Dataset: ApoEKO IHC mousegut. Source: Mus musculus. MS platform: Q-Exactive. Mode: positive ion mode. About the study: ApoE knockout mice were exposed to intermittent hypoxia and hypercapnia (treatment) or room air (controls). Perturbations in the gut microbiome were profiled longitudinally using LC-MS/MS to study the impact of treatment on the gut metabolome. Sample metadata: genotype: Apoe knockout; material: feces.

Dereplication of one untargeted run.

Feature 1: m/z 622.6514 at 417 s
• 55.055 → 3
• 57.070 → 5 [C4H9+]
• 59.050 → 4 [C3H7O+]
• 69.070 → 8 [C5H9+]
• 71.086 → 4 [C5H11+]
• 83.086 → 7 [C6H11+]
• 85.101 → 3
• 88.076 → 3
• 95.086 → 2
• 97.101 → 9 [C7H13+]
• 111.117 → 2
• 254.285 → 10 [C17H36N+]
• 264.269 → 4 [C18H34N+]
• 268.300 → 100 [C18H38N+]
• 269.304 → 19
• 282.280 → 5 [C18H36NO+]
• 286.311 → 8 [C18H40NO+]
• 287.314 → 2
• 310.311 → 8 [C20H40NO+]
• 354.374 → 23 [C23H48NO+]
• 355.377 → 5
• 604.640 → 10 [C41H82NO+]
• 605.644 → 6
• 622.650 → 3 [C41H84NO2+ precursor]
Call: Likely formula C41H83NO2 ([M+H]+, ion C41H84NO2+).
Chance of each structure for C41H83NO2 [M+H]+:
- CCCCCCCCCCCCCCCCCCCCCCC(=O)NC(C)C(O)CCCCCCCCCCCCCCC (in silico) 0.12
- not listed 0.88

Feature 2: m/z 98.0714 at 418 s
• 54.034 → 13 [C3H4N+]
• 55.055 → 4
• 56.014 → 2
• 56.050 → 29 [C3H6N+]
• 57.045 → 22 [C2H5N2+]
• 58.029 → 11
• 58.066 → 6 [C3H8N+]
• 69.045 → 2
• 70.065 → 4
• 71.061 → 3 [C3H7N2+]
• 72.045 → 12
• 80.050 → 1
• 81.045 → 55 [C4H5N2+]
• 82.029 → 1
• 82.048 → 1
• 82.065 → 6
• 98.071 → 100 [C4H8N3+ precursor]
Call: The ion is C4H8N3+.

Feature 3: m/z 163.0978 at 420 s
• 81.045 → 26 [C4H5N2+]
• 82.053 → 13
• 83.061 → 6 [C4H7N2+]
• 100.040 → 2
• 122.072 → 16 [C6H8N3+]
• 123.056 → 2
• 123.067 → 2
• 123.080 → 17 [C6H9N3+•]
• 123.092 → 5 [C7H11N2+]
• 124.087 → 100 [C6H10N3+]
• 136.088 → 3
• 163.098 → 24 [C8H11N4+ precursor]
Call: The ion is C8H11N4+.
